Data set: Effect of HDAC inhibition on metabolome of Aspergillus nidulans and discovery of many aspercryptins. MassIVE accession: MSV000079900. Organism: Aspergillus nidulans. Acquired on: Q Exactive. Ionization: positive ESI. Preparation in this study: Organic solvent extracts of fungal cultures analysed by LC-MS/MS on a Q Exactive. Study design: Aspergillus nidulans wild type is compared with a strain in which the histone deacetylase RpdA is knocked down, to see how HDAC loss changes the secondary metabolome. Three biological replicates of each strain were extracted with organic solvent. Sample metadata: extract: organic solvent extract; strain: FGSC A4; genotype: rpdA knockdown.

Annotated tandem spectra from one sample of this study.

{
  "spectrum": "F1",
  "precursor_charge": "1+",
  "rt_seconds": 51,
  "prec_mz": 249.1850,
  "msms": [[79.0549,1],[118.0780,17,"C9H10+•"],[133.1013,4],[150.0676,15,"C9H10O2+•"],[160.1247,11,"C12H16+•"],[161.0961,100,"C11H13O+"],[162.0994,3],[176.1196,20,"C12H16O+•"],[193.1224,2],[249.1849,12,"C16H25O2+ (precursor)"]]
}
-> The ion is C16H25O2+. Estimated probability 0.98.

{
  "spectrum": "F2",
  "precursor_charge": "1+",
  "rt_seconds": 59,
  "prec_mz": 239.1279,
  "msms": [[59.0500,29,"C3H7O+"],[81.0705,4],[89.0603,10,"C4H9O2+"],[91.0548,39,"C7H7+"],[95.0860,5,"C7H11+"],[105.0339,41,"C7H5O+"],[109.1015,4],[119.0858,4],[133.0860,8,"C6H13O3+"],[149.0598,5,"C9H9O2+"],[163.0754,100,"C10H11O2+"],[164.0787,4],[177.9924,8],[195.1229,4]]
}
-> Likely formula C13H18O4 ([M+H]+, ion C13H19O4+). Likely class: Benzene and substituted derivatives. Estimated probability 1.00.

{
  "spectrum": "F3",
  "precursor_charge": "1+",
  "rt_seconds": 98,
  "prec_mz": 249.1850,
  "msms": [[79.0548,1],[118.0780,17,"C9H10+•"],[133.1013,4,"C10H13+"],[150.0676,15,"C9H10O2+•"],[160.1247,12,"C12H16+•"],[161.0961,100,"C11H13O+"],[162.0994,3],[176.1196,21,"C12H16O+•"],[193.1223,2],[249.1848,12,"C16H25O2+ (precursor)"]]
}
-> The ion is C16H25O2+. Estimated probability 0.98.

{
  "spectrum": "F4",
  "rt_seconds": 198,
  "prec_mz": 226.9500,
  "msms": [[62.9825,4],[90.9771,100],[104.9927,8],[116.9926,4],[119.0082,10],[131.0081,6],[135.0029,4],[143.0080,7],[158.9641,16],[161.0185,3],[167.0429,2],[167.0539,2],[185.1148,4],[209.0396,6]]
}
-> Unknown.

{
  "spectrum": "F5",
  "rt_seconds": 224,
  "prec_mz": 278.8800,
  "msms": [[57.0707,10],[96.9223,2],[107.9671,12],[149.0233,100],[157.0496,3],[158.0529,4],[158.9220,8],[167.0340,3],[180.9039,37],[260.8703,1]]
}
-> Unassigned.

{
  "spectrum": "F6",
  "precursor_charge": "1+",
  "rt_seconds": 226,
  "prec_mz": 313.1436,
  "msms": [[91.0547,100,"C7H7+"],[92.0581,2],[97.0289,4],[107.9671,2],[136.0618,9],[142.9481,3],[149.0233,51,"C8H5O3+"],[150.0267,1],[164.9300,56],[249.9075,2]]
}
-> Benzyl butyl phthalate, CCCCOC(=O)c1ccccc1C(=O)OCc1ccccc1 or a close isomer (C19H20O4, [M+H]+). Likely class: Benzene and substituted derivatives. Estimated probability 0.93.
Ranked candidates for C19H20O4 [M+H]+: Benzyl butyl phthalate, CCCCOC(=O)c1ccccc1C(=O)OCc1ccccc1, p=0.46; not listed, p=0.54

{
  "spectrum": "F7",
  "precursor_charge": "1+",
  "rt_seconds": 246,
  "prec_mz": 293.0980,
  "msms": [[101.0601,9,"C5H9O2+"],[114.0552,1],[123.9409,5],[132.0656,20,"C5H10NO3+"],[149.0236,2],[157.0496,9,"C7H9O4+"],[160.0604,100,"C6H10NO4+ (*CCN(CC(=O)O)CC(=O)O)"],[161.0638,2],[203.0912,3],[237.1120,1],[247.0922,4],[293.0979,12,"C10H17N2O8+ (precursor)"]]
}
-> EDTA, O=C(O)CN(CCN(CC(=O)O)CC(=O)O)CC(=O)O; C10H16N2O8, [M+H]+. No standard was run. Likely class: Carboxylic acids and derivatives. Estimated probability 0.93.
Ranked candidates for C10H16N2O8 [M+H]+: EDTA, O=C(O)CN(CCN(CC(=O)O)CC(=O)O)CC(=O)O, p=0.93; not listed, p=0.07

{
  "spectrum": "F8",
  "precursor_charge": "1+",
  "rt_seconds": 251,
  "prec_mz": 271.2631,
  "msms": [[57.0707,15,"C4H9+"],[69.0706,13,"C5H9+"],[71.0863,17,"C5H11+"],[81.0704,10,"C6H9+"],[83.0861,15,"C6H11+"],[85.1018,11,"C6H13+"],[95.0860,12,"C7H11+"],[97.1016,15,"C7H13+"],[103.0757,20,"C5H11O2+"],[109.1015,8,"C8H13+"],[111.1171,9,"C8H15+"],[117.0912,9,"C6H13O2+"],[252.9202,9],[271.2630,100,"C17H35O2+ (precursor)"]]
}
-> Likely formula C17H34O2 ([M+H]+, ion C17H35O2+). Likely class: Fatty Acyls. Estimated probability 0.93.
Ranked candidates for C17H34O2 [M+H]+: Methyl hexadecanoate, CCCCCCCCCCCCCCCC(=O)OC, p=0.18; not listed, p=0.82

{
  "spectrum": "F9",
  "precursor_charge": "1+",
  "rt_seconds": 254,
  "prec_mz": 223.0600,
  "msms": [[59.0499,1],[103.0757,1],[139.0390,1],[149.0233,100,"C8H5O3+"],[149.0597,1],[150.0266,2],[167.0340,1],[177.0546,61,"C10H9O3+"],[178.0580,2],[194.9951,2],[205.1587,1],[205.1950,1],[223.0636,6]]
}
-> Likely formula C11H10O5 ([M+H]+, ion C11H11O5+). Estimated probability 0.90.
Ranked candidates for C11H10O5 [M+H]+: ethyl 2-(1,3-benzodioxol-5-yl)-2-oxoacetate, CCOC(=O)C(=O)c1ccc2c(c1)OCO2, p=0.05; 2-(2-oxopropoxycarbonyl)benzoic acid, CC(=O)COC(=O)c1ccccc1C(=O)O, p=0.04; 2-(oxiran-2-ylmethoxycarbonyl)benzoic acid, O=C(O)c1ccccc1C(=O)OCC1CO1, p=0.03; not listed, p=0.88

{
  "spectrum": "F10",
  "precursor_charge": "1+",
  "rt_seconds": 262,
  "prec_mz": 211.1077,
  "msms": [[81.0705,4,"C6H9+"],[91.0547,4,"C7H7+"],[95.0860,8,"C7H11+"],[105.0338,23,"C7H5O+"],[109.1015,8,"C8H13+"],[123.1170,5,"C9H15+"],[127.1118,6,"C8H15O+"],[140.0706,7,"C7H10NO2+"],[149.0597,24,"C9H9O2+"],[152.0705,49,"C8H10NO2+"],[175.1481,5],[193.1587,5],[193.9299,7],[211.1075,100,"C10H15N2O3+ (precursor)"]]
}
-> The ion is C10H15N2O3+. Estimated probability 0.95.

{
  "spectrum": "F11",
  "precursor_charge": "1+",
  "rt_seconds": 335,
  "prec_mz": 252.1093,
  "msms": [[59.0500,2],[120.0573,11],[121.0607,1],[136.0618,100,"C5H6N5+"],[137.0652,1],[149.0235,9],[152.0469,7],[163.0755,3],[177.0548,3],[178.0991,2],[252.1092,10,"C10H14N5O3+ (precursor)"]]
}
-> Likely formula C10H13N5O3 ([M+H]+, ion C10H14N5O3+). Estimated probability 0.98.
Ranked candidates for C10H13N5O3 [M+H]+: Deoxyadenosine, Nc1ncnc2c1ncn2C1CC(O)C(CO)O1, p=0.19; cordycepin, Nc1ncnc2c1ncn2C1OC(CO)CC1O, p=0.12; 5'-deoxyadenosine, CC1OC(n2cnc3c(N)ncnc32)C(O)C1O, p=0.06; not listed, p=0.63

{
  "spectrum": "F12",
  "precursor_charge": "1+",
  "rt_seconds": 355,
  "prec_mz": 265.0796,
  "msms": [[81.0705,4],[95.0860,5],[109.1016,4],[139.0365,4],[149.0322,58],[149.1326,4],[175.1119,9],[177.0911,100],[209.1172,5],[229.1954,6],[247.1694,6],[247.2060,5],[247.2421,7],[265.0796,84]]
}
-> No annotation.

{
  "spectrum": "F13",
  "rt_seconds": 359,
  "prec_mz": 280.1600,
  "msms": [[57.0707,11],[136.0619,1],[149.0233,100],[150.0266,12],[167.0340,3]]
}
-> No confident match or formula.

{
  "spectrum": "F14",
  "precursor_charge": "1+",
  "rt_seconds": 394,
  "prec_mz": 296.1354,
  "msms": [[59.0500,3],[95.0861,4],[117.0913,4,"C6H13O2+"],[136.0618,4],[139.0212,3],[149.0232,6,"C8H5O3+"],[150.0775,19,"C6H8N5+"],[157.0496,9,"C7H9O4+"],[158.0529,10],[164.0931,100,"C7H10N5+"],[204.0948,3],[251.1853,3],[272.0943,3],[296.1352,65,"C12H18N5O4+ (precursor)"]]
}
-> Likely formula C12H17N5O4 ([M+H]+, ion C12H18N5O4+). Likely class: Purine nucleosides. Estimated probability 0.97.
Ranked candidates for C12H17N5O4 [M+H]+: N6,N6-Dimethyladenosine, CN(C)c1ncnc2c1ncn2C1OC(CO)C(O)C1O, p=0.30; n6-ethyladenosine, CCNc1ncnc2c1ncn2C1OC(CO)C(O)C1O, p=0.03; not listed, p=0.67

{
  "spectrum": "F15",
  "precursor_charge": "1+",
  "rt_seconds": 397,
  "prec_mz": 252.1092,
  "msms": [[59.0500,4,"C3H7O+"],[98.9847,2],[120.0572,18],[121.0606,2],[136.0618,100,"C5H6N5+"],[137.0651,2],[149.0234,18],[150.0267,2],[152.0468,16,"C6H6N3O2+"],[153.0502,2],[163.0754,6],[177.0547,6],[178.0991,3],[252.1091,10,"C10H14N5O3+ (precursor)"]]
}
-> Likely formula C10H13N5O3 ([M+H]+, ion C10H14N5O3+). Estimated probability 0.98.
Ranked candidates for C10H13N5O3 [M+H]+: Deoxyadenosine, Nc1ncnc2c1ncn2C1CC(O)C(CO)O1, p=0.19; cordycepin, Nc1ncnc2c1ncn2C1OC(CO)CC1O, p=0.12; 5'-deoxyadenosine, CC1OC(n2cnc3c(N)ncnc32)C(O)C1O, p=0.06; not listed, p=0.63

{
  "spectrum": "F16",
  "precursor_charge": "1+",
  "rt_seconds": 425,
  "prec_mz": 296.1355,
  "msms": [[59.0500,5,"C3H7O+"],[97.1017,3],[109.1015,3],[117.0913,4],[139.0213,3],[149.0235,5,"C8H5O3+"],[150.0776,17,"C6H8N5+"],[157.0497,10,"C7H9O4+"],[158.0530,11],[164.0932,100,"C7H10N5+"],[204.0950,4],[251.1853,4],[281.0508,3],[296.1354,61,"C12H18N5O4+ (precursor)"]]
}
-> Likely formula C12H17N5O4 ([M+H]+, ion C12H18N5O4+). Likely class: Purine nucleosides. Estimated probability 0.97.
Ranked candidates for C12H17N5O4 [M+H]+: N6,N6-Dimethyladenosine, CN(C)c1ncnc2c1ncn2C1OC(CO)C(O)C1O, p=0.30; n6-ethyladenosine, CCNc1ncnc2c1ncn2C1OC(CO)C(O)C1O, p=0.03; not listed, p=0.67

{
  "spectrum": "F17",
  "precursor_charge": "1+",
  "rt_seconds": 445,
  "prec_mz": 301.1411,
  "msms": [[57.0708,4,"C4H9+"],[71.0863,5,"C5H11+"],[81.0705,2,"C6H9+"],[83.0859,3,"C6H11+"],[89.0603,3],[95.0860,5,"C7H11+"],[109.1014,5,"C8H13+"],[123.1170,4,"C9H15+"],[137.1325,3,"C10H17+"],[164.9842,4],[173.1326,7,"C13H17+"],[182.9739,4],[245.0786,4,"C12H14NaO4+"],[301.1410,100,"C16H22NaO4+ (precursor)"]]
}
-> Likely formula C16H22O4 ([M+Na]+, ion C16H22NaO4+). Estimated probability 0.92.

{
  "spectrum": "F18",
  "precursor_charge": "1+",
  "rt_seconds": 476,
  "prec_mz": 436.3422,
  "msms": [[57.0707,8,"C4H9+"],[71.0863,18,"C5H11+"],[74.0606,2],[85.1019,1],[98.9846,21],[101.9643,1],[144.1869,1],[149.0233,100,"C8H5O3+"],[150.0267,3],[157.0832,6],[167.0340,31,"C8H7O4+"],[210.9503,2],[319.1235,3],[350.8164,2]]
}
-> Likely formula C26H42O4 ([M+NH4]+, ion C26H46NO4+). Likely class: Benzene and substituted derivatives. Estimated probability 0.91.
Ranked candidates for C26H42O4 [M+NH4]+: Dinonyl phthalate, CCCCCCCCCOC(=O)c1ccccc1C(=O)OCCCCCCCCC, p=0.11; Octyl decyl phthalate, CCCCCCCCCCOC(=O)c1ccccc1C(=O)OCCCCCCCC, p=0.05; 1-O-heptyl 2-O-undecyl benzene-1,2-dicarboxylate, CCCCCCCCCCCOC(=O)c1ccccc1C(=O)OCCCCCCC, p=0.04; bis(2-ethylheptyl) benzene-1,2-dicarboxylate, CCCCCC(CC)COC(=O)c1ccccc1C(=O)OCC(CC)CCCCC, p=0.03; not listed, p=0.77

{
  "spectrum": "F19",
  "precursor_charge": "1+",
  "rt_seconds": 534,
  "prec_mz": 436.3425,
  "msms": [[57.0707,7,"C4H9+"],[71.0863,20,"C5H11+"],[98.9846,17],[149.0233,100,"C8H5O3+"],[150.0265,2],[157.0837,3],[167.0340,28,"C8H7O4+"],[210.9500,7],[212.9475,2],[257.0128,1],[279.1595,2],[280.9768,2],[317.2902,2],[319.1237,2]]
}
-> Likely formula C26H42O4 ([M+NH4]+, ion C26H46NO4+). Likely class: Benzene and substituted derivatives. Estimated probability 0.91.
Ranked candidates for C26H42O4 [M+NH4]+: Dinonyl phthalate, CCCCCCCCCOC(=O)c1ccccc1C(=O)OCCCCCCCCC, p=0.11; Octyl decyl phthalate, CCCCCCCCCCOC(=O)c1ccccc1C(=O)OCCCCCCCC, p=0.05; 1-O-heptyl 2-O-undecyl benzene-1,2-dicarboxylate, CCCCCCCCCCCOC(=O)c1ccccc1C(=O)OCCCCCCC, p=0.04; bis(2-ethylheptyl) benzene-1,2-dicarboxylate, CCCCCC(CC)COC(=O)c1ccccc1C(=O)OCC(CC)CCCCC, p=0.03; not listed, p=0.77

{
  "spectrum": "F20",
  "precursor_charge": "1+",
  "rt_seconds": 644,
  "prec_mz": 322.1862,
  "msms": [[57.0708,6,"C4H9+"],[71.0863,5,"C5H11+"],[89.0603,7,"C4H9O2+"],[90.0555,11],[101.0602,5,"C5H9O2+"],[111.1171,6,"C8H15+"],[123.1171,3],[149.0234,64,"C8H5O3+"],[157.0496,100,"C7H9O4+"],[171.1379,9,"C10H19O2+"],[178.9876,3],[203.0914,52,"C9H15O5+"],[277.1281,2],[299.0610,6]]
}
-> Likely formula C14H24O7 ([M+NH4]+, ion C14H28NO7+). Likely class: Carboxylic acids and derivatives. Estimated probability 0.90.
Ranked candidates for C14H24O7 [M+NH4]+: CCCCOC(=O)CC(O)(CC(=O)OCC)C(=O)OCC, p=0.14; triethyl 2-ethoxypropane-1,2,3-tricarboxylate, CCOC(=O)CC(CC(=O)OCC)(OCC)C(=O)OCC, p=0.07; diethyl 2-(diethoxymethyl)-3-formylbutanedioate, CCOC(=O)C(C=O)C(C(=O)OCC)C(OCC)OCC, p=0.05; not listed, p=0.74

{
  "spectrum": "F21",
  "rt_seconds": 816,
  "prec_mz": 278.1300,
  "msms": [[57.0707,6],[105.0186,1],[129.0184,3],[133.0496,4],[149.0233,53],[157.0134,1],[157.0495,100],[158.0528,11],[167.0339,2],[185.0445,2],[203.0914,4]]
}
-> Unassigned.

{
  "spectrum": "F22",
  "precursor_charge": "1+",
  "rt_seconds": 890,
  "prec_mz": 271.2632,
  "msms": [[57.0707,16,"C4H9+"],[69.0706,13,"C5H9+"],[71.0863,18,"C5H11+"],[81.0705,11,"C6H9+"],[83.0862,19,"C6H11+"],[85.1018,14,"C6H13+"],[95.0861,14,"C7H11+"],[97.1017,12,"C7H13+"],[103.0758,19,"C5H11O2+"],[109.1015,11,"C8H13+"],[111.1172,9,"C8H15+"],[117.0913,11,"C6H13O2+"],[229.2159,10],[271.2631,100,"C17H35O2+ (precursor)"]]
}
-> Likely formula C17H34O2 ([M+H]+, ion C17H35O2+). Likely class: Fatty Acyls. Estimated probability 0.94.
Ranked candidates for C17H34O2 [M+H]+: Methyl hexadecanoate, CCCCCCCCCCCCCCCC(=O)OC, p=0.18; not listed, p=0.82

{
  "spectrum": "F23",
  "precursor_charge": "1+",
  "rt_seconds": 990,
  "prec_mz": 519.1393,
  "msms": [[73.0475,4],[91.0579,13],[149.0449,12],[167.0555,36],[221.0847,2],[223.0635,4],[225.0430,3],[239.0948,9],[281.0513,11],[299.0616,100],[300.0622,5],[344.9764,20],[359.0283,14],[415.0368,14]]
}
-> Not annotated.

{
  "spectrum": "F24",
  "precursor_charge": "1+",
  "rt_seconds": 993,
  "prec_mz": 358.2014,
  "msms": [[57.0707,7,"C4H9+"],[71.0863,16,"C5H11+"],[87.0447,21,"C4H7O2+"],[91.0548,94,"C7H7+"],[91.0579,13],[115.0393,100,"C5H7O3+"],[116.0426,9],[133.0496,33,"C5H9O4+"],[149.0233,75,"C8H5O3+"],[178.0945,9],[194.0812,41,"C10H12NO3+"],[205.0860,11,"C12H13O3+"],[249.1848,12,"C16H25O2+"],[250.1882,51]]
}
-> The ion is C21H28NO4+. Estimated probability 0.92.

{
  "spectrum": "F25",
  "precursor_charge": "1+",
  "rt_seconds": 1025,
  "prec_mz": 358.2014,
  "msms": [[71.0863,15,"C5H11+"],[87.0446,17,"C4H7O2+"],[91.0548,70,"C7H7+"],[91.0579,15],[115.0393,100,"C5H7O3+"],[133.0497,30,"C5H9O4+"],[149.0234,58,"C8H5O3+"],[178.0945,7],[194.0813,60,"C10H12NO3+"],[205.0859,9,"C12H13O3+"],[213.1848,8],[249.1850,12,"C16H25O2+"],[250.1884,47],[251.1912,8]]
}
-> The ion is C21H28NO4+. Estimated probability 0.92.

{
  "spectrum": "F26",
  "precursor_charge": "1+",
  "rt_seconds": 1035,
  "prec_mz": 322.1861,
  "msms": [[57.0708,5,"C4H9+"],[71.0864,4,"C5H11+"],[81.0706,3],[89.0603,4,"C4H9O2+"],[90.0555,8],[95.0860,2],[111.1172,6,"C8H15+"],[149.0234,50,"C8H5O3+"],[157.0496,100,"C7H9O4+"],[171.1381,5,"C10H19O2+"],[203.0914,42,"C9H15O5+"],[213.0758,2],[277.1283,5,"C12H21O7+"],[299.0614,5]]
}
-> Likely formula C14H24O7 ([M+NH4]+, ion C14H28NO7+). Likely class: Carboxylic acids and derivatives. Estimated probability 0.90.
Ranked candidates for C14H24O7 [M+NH4]+: CCCCOC(=O)CC(O)(CC(=O)OCC)C(=O)OCC, p=0.14; triethyl 2-ethoxypropane-1,2,3-tricarboxylate, CCOC(=O)CC(CC(=O)OCC)(OCC)C(=O)OCC, p=0.07; diethyl 2-(diethoxymethyl)-3-formylbutanedioate, CCOC(=O)C(C=O)C(C(=O)OCC)C(OCC)OCC, p=0.05; not listed, p=0.74

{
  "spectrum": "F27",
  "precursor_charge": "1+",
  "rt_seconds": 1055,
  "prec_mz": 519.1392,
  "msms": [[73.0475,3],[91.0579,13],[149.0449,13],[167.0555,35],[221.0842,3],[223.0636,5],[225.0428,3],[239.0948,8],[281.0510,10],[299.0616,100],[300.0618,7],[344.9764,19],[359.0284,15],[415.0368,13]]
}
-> No annotation.

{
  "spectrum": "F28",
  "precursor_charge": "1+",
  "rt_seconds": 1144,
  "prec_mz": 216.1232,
  "msms": [[69.0706,7,"C5H9+"],[71.0499,12,"C4H7O+"],[86.0606,87,"C4H8NO+"],[95.0861,6,"C7H11+"],[104.0710,62,"C4H10NO2+"],[109.1015,13,"C8H13+"],[111.1171,7,"C8H15+"],[113.0600,100,"C6H9O2+"],[127.0391,9,"C6H7O3+"],[127.1119,61,"C8H15O+"],[128.1152,7],[129.0547,6,"C6H9O3+"],[198.1126,12,"C10H16NO3+"],[216.1229,61,"C10H18NO4+ (precursor)"]]
}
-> The ion is C10H18NO4+. Likely class: Carboxylic acids and derivatives. Estimated probability 1.00.

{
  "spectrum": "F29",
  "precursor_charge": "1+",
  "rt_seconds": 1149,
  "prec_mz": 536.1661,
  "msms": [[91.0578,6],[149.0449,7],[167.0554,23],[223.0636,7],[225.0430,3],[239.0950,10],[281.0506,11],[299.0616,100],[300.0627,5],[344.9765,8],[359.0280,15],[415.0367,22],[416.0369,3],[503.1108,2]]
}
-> Not annotated.

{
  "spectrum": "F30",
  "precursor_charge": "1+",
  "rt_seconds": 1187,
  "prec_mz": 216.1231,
  "msms": [[69.0706,9,"C5H9+"],[71.0499,15,"C4H7O+"],[86.0606,95,"C4H8NO+"],[95.0497,6,"C6H7O+"],[104.0710,61,"C4H10NO2+"],[109.1015,12,"C8H13+"],[111.1172,9,"C8H15+"],[113.0600,100,"C6H9O2+"],[127.0392,16,"C6H7O3+"],[127.1119,58,"C8H15O+"],[128.1151,7],[129.0548,6,"C6H9O3+"],[198.1126,11,"C10H16NO3+"],[216.1229,59,"C10H18NO4+ (precursor)"]]
}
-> The ion is C10H18NO4+. Likely class: Carboxylic acids and derivatives. Estimated probability 1.00.
